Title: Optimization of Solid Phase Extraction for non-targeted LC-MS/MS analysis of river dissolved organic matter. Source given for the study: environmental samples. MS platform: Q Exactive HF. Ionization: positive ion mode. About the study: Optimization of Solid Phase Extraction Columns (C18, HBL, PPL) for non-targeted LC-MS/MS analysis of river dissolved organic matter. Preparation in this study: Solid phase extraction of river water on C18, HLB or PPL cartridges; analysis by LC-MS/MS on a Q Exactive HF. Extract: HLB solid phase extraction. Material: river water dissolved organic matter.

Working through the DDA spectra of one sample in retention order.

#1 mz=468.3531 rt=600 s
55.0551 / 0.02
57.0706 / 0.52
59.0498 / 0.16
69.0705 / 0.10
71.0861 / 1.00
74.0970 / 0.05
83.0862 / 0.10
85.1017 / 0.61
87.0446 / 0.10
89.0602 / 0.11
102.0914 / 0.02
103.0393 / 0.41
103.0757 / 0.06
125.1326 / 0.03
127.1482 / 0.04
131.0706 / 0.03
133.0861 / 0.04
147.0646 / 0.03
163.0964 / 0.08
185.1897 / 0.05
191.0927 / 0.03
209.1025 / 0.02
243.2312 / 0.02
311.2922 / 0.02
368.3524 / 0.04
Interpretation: Likely formula C23H46O8 ([M+NH4]+, ion C23H50NO8+). Class: Carboxylic acids and derivatives.
Chance of each structure for C23H46O8 [M+NH4]+: CCCCCCCCCCOCC(C)OCCOCCOCCOCCOCC(=O)O (in silico), p=0.15; something else, p=0.85
Peak formulas, by exact mass: 185.1897: C12H25O+; 163.0964: C7H15O4+; 133.0861: C6H13O3+; 103.0757: C5H11O2+; 103.0393: C4H7O3+; 89.0602: C4H9O2+; 87.0446: C4H7O2+; 85.1017: C6H13+; 83.0862: C6H11+; 71.0861: C5H11+; 69.0705: C5H9+; 59.0498: C3H7O+; 57.0706: C4H9+

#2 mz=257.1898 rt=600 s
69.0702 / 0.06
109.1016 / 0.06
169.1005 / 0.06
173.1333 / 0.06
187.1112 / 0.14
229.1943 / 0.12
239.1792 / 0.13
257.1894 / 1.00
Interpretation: Composition C18H25O+; not identified further.
Chance of each structure: Nandrolone, CC12CCC3C4CCC(=O)C=C4CCC3C1CCC2O as [M+H-H2O]+, p=0.30; 2-methyl-2-(4-methylpent-3-enyl)-6-phenyl-3,4-dihydropyran, CC(C)=CCCC1(C)CCC=C(c2ccccc2)O1 as [M+H]+, p=0.08; CC1Cc2cc3c(cc2C1C=O)C(C)(C)CC3(C)C as [M+H]+, p=0.05; something else, p=0.57
Peak formulas, by exact mass: 257.1894: C18H25O+ (precursor); 239.1792: C18H23+; 187.1112: C13H15O+; 173.1333: C13H17+; 169.1005: C13H13+; 109.1016: C8H13+; 69.0702: C5H9+

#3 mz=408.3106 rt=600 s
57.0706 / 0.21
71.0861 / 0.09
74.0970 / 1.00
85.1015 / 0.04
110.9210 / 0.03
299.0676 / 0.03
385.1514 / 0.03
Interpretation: Composition C24H42NO4+; not identified further.
Peak formulas, by exact mass: 74.0970: C4H12N+; 71.0861: C5H11+; 57.0706: C4H9+

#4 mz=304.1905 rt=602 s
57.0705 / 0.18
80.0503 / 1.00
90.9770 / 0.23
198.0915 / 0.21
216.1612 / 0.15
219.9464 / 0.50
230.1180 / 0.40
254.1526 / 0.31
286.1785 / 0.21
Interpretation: Unassigned.

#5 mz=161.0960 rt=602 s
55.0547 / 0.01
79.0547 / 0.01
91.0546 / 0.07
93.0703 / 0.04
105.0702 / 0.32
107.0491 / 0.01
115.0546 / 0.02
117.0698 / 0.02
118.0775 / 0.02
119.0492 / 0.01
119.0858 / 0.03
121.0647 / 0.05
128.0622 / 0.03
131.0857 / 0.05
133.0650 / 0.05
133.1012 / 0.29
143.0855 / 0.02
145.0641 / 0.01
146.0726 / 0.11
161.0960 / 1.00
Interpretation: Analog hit: 4-Phenyl-3-buten-2-one | CC(=O)C=Cc1ccccc1 | [M+H]+ | delta +14.0157 | +CH2. 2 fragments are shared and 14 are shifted. Formula C11H12O, [M+H]+. Likely change: one more CH2 (methylated form or homolog). The scaffold is a hypothesis.
Peak formulas, by exact mass: 161.0960: C11H13O+ (precursor); 146.0726: C10H10O+•; 145.0641: C10H9O+; 143.0855: C11H11+; 133.1012: C10H13+; 131.0857: C10H11+; 121.0647: C8H9O+; 119.0858: C9H11+; 117.0698: C9H9+; 115.0546: C9H7+; 107.0491: C7H7O+; 105.0702: C8H9+; 93.0703: C7H9+; 91.0546: C7H7+; 79.0547: C6H7+
